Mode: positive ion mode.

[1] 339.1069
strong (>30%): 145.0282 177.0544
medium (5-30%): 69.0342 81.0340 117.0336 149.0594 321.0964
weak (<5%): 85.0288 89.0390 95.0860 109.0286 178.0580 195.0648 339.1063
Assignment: Composition C16H19O8+; not identified further. Likely class: Cinnamic acids and derivatives. Collision energy 27.5.
Annotated peaks: m/z 339.1063 C16H19O8+ precursor; m/z 321.0964 C16H17O7+; m/z 177.0544 C10H9O3+; m/z 149.0594 C9H9O2+; m/z 145.0282 C9H5O2+; m/z 117.0336 C8H5O+; m/z 109.0286 C6H5O2+; m/z 89.0390 C7H5+; m/z 85.0288 C4H5O2+; m/z 81.0340 C5H5O+; m/z 69.0342 C4H5O+

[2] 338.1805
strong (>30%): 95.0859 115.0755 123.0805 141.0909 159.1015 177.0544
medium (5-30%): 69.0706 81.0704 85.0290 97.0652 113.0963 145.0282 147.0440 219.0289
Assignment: Ion C14H28NO8+, likely [M+NH4]+ of C14H24O8; structure open. Collision energy 27.5.
Annotated peaks: m/z 177.0544 C10H9O3+; m/z 159.1015 C8H15O3+; m/z 147.0440 C9H7O2+; m/z 145.0282 C9H5O2+; m/z 141.0909 C8H13O2+; m/z 123.0805 C8H11O+; m/z 115.0755 C6H11O2+; m/z 113.0963 C7H13O+; m/z 97.0652 C6H9O+; m/z 95.0859 C7H11+; m/z 85.0290 C4H5O2+; m/z 81.0704 C6H9+; m/z 69.0706 C5H9+

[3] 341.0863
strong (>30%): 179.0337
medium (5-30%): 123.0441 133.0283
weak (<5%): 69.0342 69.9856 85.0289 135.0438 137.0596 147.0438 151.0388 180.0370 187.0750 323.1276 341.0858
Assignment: Neutral formula C15H16O9 ([M+H]+); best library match Esculin, SMILES c1c(OC2OC(CO)C(O)C(O)C2O)c(O)cc2oc(=O)ccc12. Ambiguous: Cichoriin (O=c1ccc2cc(O)c(OC3OC(CO)C(O)C(O)C3O)cc2o1) fits too. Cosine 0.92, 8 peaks. Collision energy 27.5.
Annotated peaks: m/z 341.0858 C15H17O9+ precursor; m/z 179.0337 C9H7O4+; m/z 151.0388 C8H7O3+; m/z 135.0438 C8H7O2+; m/z 133.0283 C8H5O2+; m/z 123.0441 C7H7O2+; m/z 85.0289 C4H5O2+; m/z 69.0342 C4H5O+

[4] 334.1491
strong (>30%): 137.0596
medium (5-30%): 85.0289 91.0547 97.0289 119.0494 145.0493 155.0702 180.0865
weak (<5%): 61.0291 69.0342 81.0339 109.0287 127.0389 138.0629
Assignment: Ion C14H24NO8+, likely [M+NH4]+ of C14H20O8; structure open. Likely class: Organooxygen compounds. Collision energy 27.5.
Annotated peaks: m/z 180.0865 C6H14NO5+; m/z 155.0702 C8H11O3+; m/z 145.0493 C6H9O4+; m/z 137.0596 C8H9O2+; m/z 119.0494 C8H7O+; m/z 97.0289 C5H5O2+; m/z 91.0547 C7H7+; m/z 85.0289 C4H5O2+; m/z 69.0342 C4H5O+
Possible structures for C14H20O8 [M+NH4]+ (probability): 2-Hydroxy-4-(2-hydroxyethyl)phenyl-beta-D-glucopyranoside, OCCc1ccc(OC2OC(CO)C(O)C(O)C2O)c(O)c1: 0.20; Cimidahurinine, OCCc1ccc(O)c(OC2OC(CO)C(O)C(O)C2O)c1: 0.09; none of these: 0.71

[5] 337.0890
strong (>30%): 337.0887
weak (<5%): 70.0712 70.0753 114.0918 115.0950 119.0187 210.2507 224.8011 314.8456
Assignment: Unknown. Collision energy 27.5.

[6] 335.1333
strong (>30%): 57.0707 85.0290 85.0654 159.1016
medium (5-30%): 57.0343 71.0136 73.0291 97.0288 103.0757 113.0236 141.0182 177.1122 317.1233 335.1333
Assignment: Composition C14H23O9+; not identified further. Collision energy 27.5.
Annotated peaks: m/z 335.1333 C14H23O9+ precursor; m/z 317.1233 C14H21O8+; m/z 177.1122 C8H17O4+; m/z 159.1016 C8H15O3+; m/z 141.0182 C6H5O4+; m/z 113.0236 C5H5O3+; m/z 103.0757 C5H11O2+; m/z 97.0288 C5H5O2+; m/z 85.0654 C5H9O+; m/z 85.0290 C4H5O2+; m/z 73.0291 C3H5O2+; m/z 71.0136 C3H3O2+; m/z 57.0707 C4H9+; m/z 57.0343 C3H5O+

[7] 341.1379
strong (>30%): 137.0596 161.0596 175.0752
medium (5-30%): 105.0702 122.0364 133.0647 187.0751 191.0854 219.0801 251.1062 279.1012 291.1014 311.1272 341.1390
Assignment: Composition C20H21O5+; not identified further. Collision energy 27.5.
Annotated peaks: m/z 341.1390 C20H21O5+ precursor; m/z 311.1272 C19H19O4+; m/z 291.1014 C19H15O3+; m/z 279.1012 C18H15O3+; m/z 251.1062 C17H15O2+; m/z 219.0801 C16H11O+; m/z 191.0854 C15H11+; m/z 187.0751 C12H11O2+; m/z 175.0752 C11H11O2+; m/z 161.0596 C10H9O2+; m/z 137.0596 C8H9O2+; m/z 133.0647 C9H9O+; m/z 105.0702 C8H9+

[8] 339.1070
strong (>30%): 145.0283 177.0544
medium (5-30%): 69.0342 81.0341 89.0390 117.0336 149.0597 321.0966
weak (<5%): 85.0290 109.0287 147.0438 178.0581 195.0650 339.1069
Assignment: Composition C16H19O8+; not identified further. Collision energy 27.5.
Annotated peaks: m/z 339.1069 C16H19O8+ precursor; m/z 321.0966 C16H17O7+; m/z 177.0544 C10H9O3+; m/z 149.0597 C9H9O2+; m/z 147.0438 C9H7O2+; m/z 145.0283 C9H5O2+; m/z 117.0336 C8H5O+; m/z 109.0287 C6H5O2+; m/z 89.0390 C7H5+; m/z 81.0341 C5H5O+; m/z 69.0342 C4H5O+

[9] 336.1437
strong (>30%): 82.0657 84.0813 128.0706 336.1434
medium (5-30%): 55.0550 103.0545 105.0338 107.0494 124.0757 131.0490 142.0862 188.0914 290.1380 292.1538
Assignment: Ion C17H22NO6+, likely [M+H]+ of C17H21NO6; structure open. Likely class: Carboxylic acids and derivatives. Collision energy 27.5.
Annotated peaks: m/z 336.1434 C17H22NO6+ precursor; m/z 292.1538 C16H22NO4+; m/z 188.0914 C8H14NO4+; m/z 142.0862 C7H12NO2+; m/z 131.0490 C9H7O+; m/z 128.0706 C6H10NO2+; m/z 124.0757 C7H10NO+; m/z 107.0494 C7H7O+; m/z 105.0338 C7H5O+; m/z 103.0545 C8H7+; m/z 84.0813 C5H10N+; m/z 82.0657 C5H8N+; m/z 55.0550 C4H7+

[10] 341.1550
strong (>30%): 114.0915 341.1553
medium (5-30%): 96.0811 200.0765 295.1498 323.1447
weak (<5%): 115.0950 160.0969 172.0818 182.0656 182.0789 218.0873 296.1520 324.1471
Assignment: C12H25N2O9+ fits the precursor and fragments; [M+H]+ of C12H24N2O9. Structure not assigned. Collision energy 27.5.
Annotated peaks: m/z 341.1553 C12H25N2O9+ precursor; m/z 323.1447 C12H23N2O8+; m/z 295.1498 C11H23N2O7+; m/z 200.0765 C5H14NO7+; m/z 114.0915 C6H12NO+; m/z 96.0811 C6H10N+

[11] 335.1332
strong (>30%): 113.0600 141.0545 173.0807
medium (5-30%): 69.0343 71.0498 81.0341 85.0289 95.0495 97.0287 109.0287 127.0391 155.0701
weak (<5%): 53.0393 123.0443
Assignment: Ion C14H23O9+, likely [M+H]+ of C14H22O9; structure open. Collision energy 27.5.
Annotated peaks: m/z 173.0807 C8H13O4+; m/z 155.0701 C8H11O3+; m/z 141.0545 C7H9O3+; m/z 127.0391 C6H7O3+; m/z 123.0443 C7H7O2+; m/z 113.0600 C6H9O2+; m/z 109.0287 C6H5O2+; m/z 97.0287 C5H5O2+; m/z 95.0495 C6H7O+; m/z 85.0289 C4H5O2+; m/z 81.0341 C5H5O+; m/z 71.0498 C4H7O+; m/z 69.0343 C4H5O+; m/z 53.0393 C4H5+

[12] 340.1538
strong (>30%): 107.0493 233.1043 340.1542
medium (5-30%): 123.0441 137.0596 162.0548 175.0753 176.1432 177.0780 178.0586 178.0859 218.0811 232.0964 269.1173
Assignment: Composition C20H22NO4+; not identified further. Collision energy 27.5.
Annotated peaks: m/z 340.1542 C20H22NO4+ precursor; m/z 269.1173 C17H17O3+; m/z 233.1043 C13H15NO3+•; m/z 232.0964 C13H14NO3+; m/z 218.0811 C12H12NO3+; m/z 178.0859 C10H12NO2+; m/z 177.0780 C10H11NO2+•; m/z 176.1432 C12H18N+; m/z 175.0753 C11H11O2+; m/z 162.0548 C9H8NO2+; m/z 137.0596 C8H9O2+; m/z 123.0441 C7H7O2+; m/z 107.0493 C7H7O+

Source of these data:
Organism listed for the study: Ziziphus jujuba
Instrument: Q Exactive
Title: Reference metabolome of Ziziphus jujuba, several tissues, redundant spectra removed
